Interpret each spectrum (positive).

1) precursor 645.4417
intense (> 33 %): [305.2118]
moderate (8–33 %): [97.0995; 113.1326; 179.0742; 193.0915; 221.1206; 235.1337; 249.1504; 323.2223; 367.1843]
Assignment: Composition C32H69O8S2+; not identified further. Estimated probability 0.95. Retention time: 322 s.
Peak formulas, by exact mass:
113.1326 C8H17+
179.0742 C7H15O3S+
221.1206 C10H21O3S+
235.1337 C14H19O3+
249.1504 C12H25O3S+

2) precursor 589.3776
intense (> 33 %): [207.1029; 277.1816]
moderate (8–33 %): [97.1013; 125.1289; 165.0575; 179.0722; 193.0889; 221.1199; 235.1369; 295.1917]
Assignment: Composition C28H61O8S2+; not identified further. Estimated probability 0.96. Retention time: 287 s.
Peak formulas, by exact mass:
97.1013 C7H13+
165.0575 C6H13O3S+
179.0722 C7H15O3S+
193.0889 C8H17O3S+
221.1199 C10H21O3S+
235.1369 C11H23O3S+

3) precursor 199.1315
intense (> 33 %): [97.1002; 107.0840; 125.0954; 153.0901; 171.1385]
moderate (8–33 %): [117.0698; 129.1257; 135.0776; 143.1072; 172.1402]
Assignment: Composition C11H19O3+; not identified further. Estimated probability 1.00. Retention time: 258 s.
Peak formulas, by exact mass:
97.1002 C7H13+
107.0840 C8H11+
117.0698 C9H9+
125.0954 C8H13O+
143.1072 C8H15O2+
153.0901 C9H13O2+
171.1385 C10H19O2+

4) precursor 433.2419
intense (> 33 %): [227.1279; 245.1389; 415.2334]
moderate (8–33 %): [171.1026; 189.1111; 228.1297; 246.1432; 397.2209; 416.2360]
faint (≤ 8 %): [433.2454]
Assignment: Best ion formula, uncertain: C21H37O9+. Retention time: 257 s.
Peak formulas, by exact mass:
171.1026 C9H15O3+
189.1111 C9H17O4+
227.1279 C12H19O4+
245.1389 C12H21O5+
397.2209 C21H33O7+
415.2334 C21H35O8+
433.2454 C21H37O9+ precursor

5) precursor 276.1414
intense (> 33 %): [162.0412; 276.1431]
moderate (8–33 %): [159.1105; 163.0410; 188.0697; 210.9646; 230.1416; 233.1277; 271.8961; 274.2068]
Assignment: No annotation. Retention time: 116 s.

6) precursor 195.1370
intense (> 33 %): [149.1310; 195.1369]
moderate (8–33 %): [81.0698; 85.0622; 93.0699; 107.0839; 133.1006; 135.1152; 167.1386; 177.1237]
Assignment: Composition C12H19O2+; not identified further. Estimated probability 0.99. Retention time: 250 s.
Peak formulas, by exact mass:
81.0698 C6H9+
93.0699 C7H9+
133.1006 C10H13+
149.1310 C11H17+
195.1369 C12H19O2+ precursor

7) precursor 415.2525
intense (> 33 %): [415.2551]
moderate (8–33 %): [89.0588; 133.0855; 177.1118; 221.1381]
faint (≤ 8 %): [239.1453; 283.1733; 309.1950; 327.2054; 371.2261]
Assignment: C18H38O10, seen as [M+H]+. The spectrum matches Nonaethylene glycol, C(COCCOCCOCCOCCOCCOCCOCCO)OCCO (MSI level 2). Compound class: Organooxygen compounds. Retention time: 154 s.
Peak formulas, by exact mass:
89.0588 C4H9O2+ (*CCOCCO)
133.0855 C6H13O3+ (*CCOCCOCCO)
177.1118 C8H17O4+ (*CCOCCOCCOCCO)
221.1381 C10H21O5+ (*CCOCCOCCOCCOCCO)
283.1733 C12H27O7+ (*OCCOCCOCCOCCOCCOCCO)
371.2261 C16H35O9+
415.2551 C18H39O10+ precursor

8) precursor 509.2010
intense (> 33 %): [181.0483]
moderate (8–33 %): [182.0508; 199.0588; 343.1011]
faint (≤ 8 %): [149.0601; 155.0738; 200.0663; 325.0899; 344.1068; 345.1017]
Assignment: Ion C25H33O11+, likely [M+H]+ of C25H32O11; structure open. Estimated probability 0.95. Retention time: 197 s.
Peak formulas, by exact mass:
181.0483 C9H9O4+
199.0588 C9H11O5+
325.0899 C15H17O8+
343.1011 C15H19O9+

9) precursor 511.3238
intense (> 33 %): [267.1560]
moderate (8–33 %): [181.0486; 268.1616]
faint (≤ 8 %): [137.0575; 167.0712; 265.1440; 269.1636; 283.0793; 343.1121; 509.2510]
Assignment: Composition C26H48NaO8+; not identified further. Estimated probability 0.98. Retention time: 180 s.
Peak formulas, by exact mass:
167.0712 C9H11O3+
181.0486 C9H9O4+
267.1560 C13H24NaO4+
283.0793 C11H16NaO7+

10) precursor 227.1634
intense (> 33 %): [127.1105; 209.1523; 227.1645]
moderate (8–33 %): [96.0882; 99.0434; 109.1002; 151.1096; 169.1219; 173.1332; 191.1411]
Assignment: Ion C13H23O3+, likely [M+H]+ of C13H22O3; structure open. Estimated probability 0.91. Retention time: 175 s.
Peak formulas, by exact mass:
99.0434 C5H7O2+
109.1002 C8H13+
127.1105 C8H15O+
169.1219 C10H17O2+
173.1332 C13H17+
209.1523 C13H21O2+
227.1645 C13H23O3+ precursor

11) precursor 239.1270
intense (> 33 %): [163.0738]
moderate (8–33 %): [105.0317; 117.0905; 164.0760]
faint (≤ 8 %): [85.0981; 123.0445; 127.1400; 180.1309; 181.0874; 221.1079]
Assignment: Ion C13H19O4+, likely [M+H]+ of C13H18O4; structure open. Likely class: Benzene and substituted derivatives. Estimated probability 0.99. Retention time: 246 s.
Candidates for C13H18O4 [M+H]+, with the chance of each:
1-(2-hydroxypropoxy)propan-2-yl benzoate, CC(O)COCC(C)OC(=O)c1ccccc1, p=0.30
3-(3-hydroxypropoxy)propyl benzoate, O=C(OCCCOCCCO)c1ccccc1, p=0.12
2-(2-hydroxypropoxy)propyl benzoate, CC(O)COC(C)COC(=O)c1ccccc1, p=0.06
1-(1-hydroxypropan-2-yloxy)propan-2-yl benzoate, CC(CO)OCC(C)OC(=O)c1ccccc1, p=0.06
2-(1-hydroxypropan-2-yloxy)propyl benzoate, CC(CO)OC(C)COC(=O)c1ccccc1, p=0.03
none of these, p=0.43
Peak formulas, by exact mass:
117.0905 C6H13O2+
163.0738 C10H11O2+

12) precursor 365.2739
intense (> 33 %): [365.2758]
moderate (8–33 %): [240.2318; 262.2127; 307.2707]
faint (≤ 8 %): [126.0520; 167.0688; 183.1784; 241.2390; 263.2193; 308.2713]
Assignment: [M+Na]+ of C19H38N2O3: Lauramidopropyl betaine, CCCCCCCCCCCC(=O)NCCC[N+](C)(C)CC(=O)[O-], or an isomer much like it. Likely class: Carboxylic acids and derivatives. Estimated probability 0.94. Retention time: 277 s.
Candidates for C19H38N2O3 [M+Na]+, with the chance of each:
Lauramidopropyl betaine, CCCCCCCCCCCC(=O)NCCC[N+](C)(C)CC(=O)[O-], p=0.94
none of these, p=0.06
Peak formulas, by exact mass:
126.0520 C4H9NNaO2+
240.2318 C15H30NO+
262.2127 C15H29NNaO+
307.2707 C17H36N2NaO+
365.2758 C19H38N2NaO3+ precursor

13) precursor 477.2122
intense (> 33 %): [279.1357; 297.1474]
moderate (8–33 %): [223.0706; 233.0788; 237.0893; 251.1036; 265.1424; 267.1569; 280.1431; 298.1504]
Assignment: Ion C25H33O9+, likely [M+H]+ of C25H32O9; structure open. Estimated probability 0.95. Retention time: 199 s.
Peak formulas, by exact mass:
233.0788 C13H13O4+
237.0893 C16H13O2+
265.1424 C15H21O4+
267.1569 C15H23O4+
279.1357 C19H19O2+
297.1474 C19H21O3+

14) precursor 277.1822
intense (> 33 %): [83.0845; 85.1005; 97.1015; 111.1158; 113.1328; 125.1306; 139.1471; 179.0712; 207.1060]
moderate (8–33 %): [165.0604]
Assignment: Composition C14H29O3S+; not identified further. Estimated probability 0.97. Retention time: 284 s.
Peak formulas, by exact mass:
83.0845 C6H11+
85.1005 C6H13+
97.1015 C7H13+
111.1158 C8H15+
113.1328 C8H17+
139.1471 C10H19+
207.1060 C9H19O3S+

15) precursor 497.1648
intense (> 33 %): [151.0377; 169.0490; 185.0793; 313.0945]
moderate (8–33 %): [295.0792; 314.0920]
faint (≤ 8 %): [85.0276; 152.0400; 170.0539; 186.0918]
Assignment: Ion C23H29O12+, likely [M+H]+ of C23H28O12; structure open. Likely class: Tannins. Estimated probability 0.95. Retention time: 200 s.
Candidates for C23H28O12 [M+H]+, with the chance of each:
COc1cc(C(=O)OCC2OC(Oc3cc(OC)c(OC)c(OC)c3)C(O)C(O)C2O)ccc1O, p=0.52
none of these, p=0.48
Peak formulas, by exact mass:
85.0276 C4H5O2+
151.0377 C8H7O3+
169.0490 C8H9O4+
185.0793 C9H13O4+
295.0792 C14H15O7+

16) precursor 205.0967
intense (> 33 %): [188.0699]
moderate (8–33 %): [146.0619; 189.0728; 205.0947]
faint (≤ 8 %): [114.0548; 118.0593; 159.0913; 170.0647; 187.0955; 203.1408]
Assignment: Neutral formula C11H12N2O2 ([M+H]+); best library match Tryptophan, SMILES NC(Cc1c[nH]c2ccccc12)C(=O)O. Could also be O=C(O)CNCc1c[nH]c2ccccc12. Compound class: Organoheterocyclic compounds > Indoles and derivatives. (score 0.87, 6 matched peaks). Retention time: 48 s.
Peak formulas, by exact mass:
159.0913 C10H11N2+
188.0699 C11H10NO2+
205.0947 C11H13N2O2+ precursor

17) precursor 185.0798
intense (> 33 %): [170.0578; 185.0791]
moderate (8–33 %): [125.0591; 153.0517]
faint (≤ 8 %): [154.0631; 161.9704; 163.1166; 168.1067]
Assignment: Ion C9H13O4+, likely [M+H]+ of C9H12O4; structure open. Likely class: Phenols. Estimated probability 0.99. Retention time: 160 s.
Candidates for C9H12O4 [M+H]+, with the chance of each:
3,4,5-Trimethoxyphenol, COc1cc(O)cc(OC)c1OC, p=0.10
2,4,5-trimethoxyphenol, COc1cc(OC)c(OC)cc1O, p=0.07
2,3,5-trimethoxyphenol, COc1cc(O)c(OC)c(OC)c1, p=0.07
2,4,6-Trimethoxyphenol, COc1cc(OC)c(O)c(OC)c1, p=0.03
ubiquinol-0, COc1c(O)cc(C)c(O)c1OC, p=0.03
none of these, p=0.70
Peak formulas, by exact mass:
125.0591 C7H9O2+
185.0791 C9H13O4+ precursor

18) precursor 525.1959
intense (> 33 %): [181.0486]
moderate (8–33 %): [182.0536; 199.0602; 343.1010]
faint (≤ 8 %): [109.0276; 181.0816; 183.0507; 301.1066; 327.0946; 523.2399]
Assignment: Composition C25H33O12+; not identified further. Estimated probability 0.93. Retention time: 189 s.
Peak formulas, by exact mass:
181.0486 C9H9O4+
199.0602 C9H11O5+
301.1066 C17H17O5+
343.1010 C15H19O9+

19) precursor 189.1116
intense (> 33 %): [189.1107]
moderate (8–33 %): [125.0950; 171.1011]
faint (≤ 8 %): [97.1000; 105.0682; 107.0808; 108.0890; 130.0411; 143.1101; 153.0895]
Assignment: Level 2: Azelaic acid | C9H16O4 | [M+H]+ | C(CCCC(=O)O)CCCC(=O)O. Belongs to Lipids and lipid-like molecules > Fatty Acyls. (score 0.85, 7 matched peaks). Retention time: 186 s.
Peak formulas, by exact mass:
97.1000 C7H13+
125.0950 C8H13O+
153.0895 C9H13O2+
171.1011 C9H15O3+
189.1107 C9H17O4+ precursor

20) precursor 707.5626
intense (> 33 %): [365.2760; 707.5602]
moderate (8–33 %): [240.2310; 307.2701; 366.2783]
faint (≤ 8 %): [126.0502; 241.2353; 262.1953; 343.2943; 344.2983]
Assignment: Composition C38H76N4NaO6+; not identified further. Likely class: Carboxylic acids and derivatives. Estimated probability 0.98. Retention time: 280 s.
Peak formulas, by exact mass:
240.2310 C15H30NO+
707.5602 C38H76N4NaO6+ precursor

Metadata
Source: Homo sapiens
MS platform: maXis
Preparation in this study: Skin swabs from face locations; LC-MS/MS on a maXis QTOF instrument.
Material: facial skin swab
Treatment: Colgate facial cleanser
Time: day 1, 0 hours after first use
Dataset: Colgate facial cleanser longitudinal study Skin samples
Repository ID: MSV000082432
